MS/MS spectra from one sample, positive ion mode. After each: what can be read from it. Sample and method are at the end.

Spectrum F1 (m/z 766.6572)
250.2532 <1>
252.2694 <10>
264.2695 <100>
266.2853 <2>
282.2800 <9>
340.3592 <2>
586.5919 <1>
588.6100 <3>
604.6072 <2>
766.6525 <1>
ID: Likely formula C46H89NO8 ([M+H-H2O]+, ion C46H88NO7+). Class: Sphingolipids. (p = 0.99). Eluted at 15.5 min. Collision energy 27.5.

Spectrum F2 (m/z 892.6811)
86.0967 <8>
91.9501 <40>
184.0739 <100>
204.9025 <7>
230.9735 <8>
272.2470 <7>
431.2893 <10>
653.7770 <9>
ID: Lipid: PC 44:5 (C52H94NO8P, [M+H]+). Eluted at 15.6 min. Collision energy 27.5.

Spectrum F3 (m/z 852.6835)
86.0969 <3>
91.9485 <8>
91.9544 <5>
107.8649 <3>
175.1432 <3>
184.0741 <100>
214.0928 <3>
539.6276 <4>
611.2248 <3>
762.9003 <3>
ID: ether phosphatidylcholine; PC O-42:4; C50H94NO7P; [M+H]+. Eluted at 15.3 min. Collision energy 27.5.

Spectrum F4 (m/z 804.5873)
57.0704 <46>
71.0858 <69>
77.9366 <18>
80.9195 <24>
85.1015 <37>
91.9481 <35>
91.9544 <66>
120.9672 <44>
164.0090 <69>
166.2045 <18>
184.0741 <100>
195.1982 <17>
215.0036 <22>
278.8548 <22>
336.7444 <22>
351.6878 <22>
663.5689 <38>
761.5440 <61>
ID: Precursor ion composition C47H83NO7P+; no structure assigned. Eluted at 15.3 min. Collision energy 27.5.

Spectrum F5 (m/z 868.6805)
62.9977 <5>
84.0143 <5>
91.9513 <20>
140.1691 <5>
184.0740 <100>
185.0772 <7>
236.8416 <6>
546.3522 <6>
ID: phosphatidylcholine; PC 42:3; C50H94NO8P; [M+H]+. Eluted at 15.4 min. Collision energy 27.5.

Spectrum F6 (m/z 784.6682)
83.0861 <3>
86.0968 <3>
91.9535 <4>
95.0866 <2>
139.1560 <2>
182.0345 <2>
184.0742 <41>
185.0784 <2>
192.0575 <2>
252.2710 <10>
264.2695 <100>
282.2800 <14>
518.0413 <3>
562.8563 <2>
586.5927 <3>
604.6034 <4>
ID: Head-group and chain ions give hexosylceramide: HexCer 18:1;O2/22:0, C46H89NO8, [M+H]+. Double-bond positions are not determined. Eluted at 15.5 min. Collision energy 27.5.

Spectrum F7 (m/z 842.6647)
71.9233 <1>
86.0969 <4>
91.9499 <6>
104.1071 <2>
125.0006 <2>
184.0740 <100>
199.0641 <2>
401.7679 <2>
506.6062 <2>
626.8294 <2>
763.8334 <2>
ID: PC 40:2, C48H92NO8P, [M+H]+; phosphatidylcholine by its class-specific fragments. Eluted at 15.5 min. Collision energy 27.5.

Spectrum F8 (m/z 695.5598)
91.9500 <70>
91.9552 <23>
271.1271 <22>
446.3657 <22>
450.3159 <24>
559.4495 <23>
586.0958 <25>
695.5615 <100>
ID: No confident match or formula. Eluted at 15.6 min. Collision energy 27.5.

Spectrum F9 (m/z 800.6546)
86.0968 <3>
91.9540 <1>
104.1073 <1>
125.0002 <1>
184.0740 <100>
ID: Lipid: PC O-38:2 (C46H90NO7P, [M+H]+). Sum composition; the individual chains are not resolved. Eluted at 15.4 min. Collision energy 27.5.

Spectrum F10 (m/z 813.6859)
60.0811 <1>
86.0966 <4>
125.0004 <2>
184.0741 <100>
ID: Lipid SM 42:2;O2 (C47H93N2O6P, [M+H]+); chains and positions are not fixed. (p = 0.98). Eluted at 15.4 min. Collision energy 27.5.

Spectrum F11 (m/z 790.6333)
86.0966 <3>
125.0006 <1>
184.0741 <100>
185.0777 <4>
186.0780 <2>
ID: [M+H]+ of PC 36:0, C44H88NO8P (rule-based lipid annotation). Eluted at 15.3 min. Collision energy 27.5.

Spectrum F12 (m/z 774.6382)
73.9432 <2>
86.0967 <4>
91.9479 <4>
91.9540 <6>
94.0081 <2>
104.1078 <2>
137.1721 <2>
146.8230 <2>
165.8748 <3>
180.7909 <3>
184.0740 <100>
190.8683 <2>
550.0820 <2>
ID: Level 3: PC O-36:1 | C44H88NO7P | [M+H]+. Eluted at 15.2 min. Collision energy 27.5.

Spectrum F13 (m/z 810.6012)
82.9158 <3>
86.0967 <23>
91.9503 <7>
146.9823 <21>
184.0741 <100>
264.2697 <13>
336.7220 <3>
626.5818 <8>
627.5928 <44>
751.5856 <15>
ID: Likely formula C46H84NO8P ([M+H]+, ion C46H85NO8P+). Class: Glycerophospholipids. (p = 0.96). Eluted at 15.5 min. Collision energy 27.5.

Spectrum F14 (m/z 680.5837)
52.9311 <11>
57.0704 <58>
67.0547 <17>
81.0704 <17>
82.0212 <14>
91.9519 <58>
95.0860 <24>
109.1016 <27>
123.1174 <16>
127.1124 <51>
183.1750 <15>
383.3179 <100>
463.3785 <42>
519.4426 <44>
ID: Lipid: TG 38:2 (C41H74O6, [M+NH4]+). Eluted at 15.3 min. Collision energy 27.5.

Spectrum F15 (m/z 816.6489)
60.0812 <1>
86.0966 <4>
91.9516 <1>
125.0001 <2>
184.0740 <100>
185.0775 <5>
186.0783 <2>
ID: Fragments are those of a phosphatidylcholine. Mass fits PC 38:1, C46H90NO8P, as [M+H]+. Eluted at 15.5 min. Collision energy 27.5.

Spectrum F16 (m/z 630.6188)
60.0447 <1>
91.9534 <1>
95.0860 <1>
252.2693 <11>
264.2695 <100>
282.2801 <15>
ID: ceramide; Cer 18:1;O2/24:1; C42H81NO3; [M+H-H2O]+. Eluted at 15.3 min. Collision energy 27.5.

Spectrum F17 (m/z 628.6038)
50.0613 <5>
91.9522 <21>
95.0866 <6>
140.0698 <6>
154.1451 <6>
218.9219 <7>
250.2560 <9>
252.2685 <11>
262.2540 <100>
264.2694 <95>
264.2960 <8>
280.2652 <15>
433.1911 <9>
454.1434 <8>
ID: Cer 42:3;O2, C42H79NO3, [M+H-H2O]+; ceramide by its class-specific fragments. Eluted at 15.4 min. Collision energy 27.5.

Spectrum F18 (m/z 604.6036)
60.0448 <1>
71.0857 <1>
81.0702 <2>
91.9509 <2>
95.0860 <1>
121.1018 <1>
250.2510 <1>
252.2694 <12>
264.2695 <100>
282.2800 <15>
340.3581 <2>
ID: Lipid: Cer 18:1;O2/22:0 (C40H79NO3, [M+H-H2O]+). Eluted at 15.5 min. Collision energy 27.5.

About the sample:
MS platform: Thermo Q Exactive Orbitrap
Study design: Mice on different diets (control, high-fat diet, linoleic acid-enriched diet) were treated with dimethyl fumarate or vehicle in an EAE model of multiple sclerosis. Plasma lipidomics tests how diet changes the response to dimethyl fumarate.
Run type: pooled QC
Run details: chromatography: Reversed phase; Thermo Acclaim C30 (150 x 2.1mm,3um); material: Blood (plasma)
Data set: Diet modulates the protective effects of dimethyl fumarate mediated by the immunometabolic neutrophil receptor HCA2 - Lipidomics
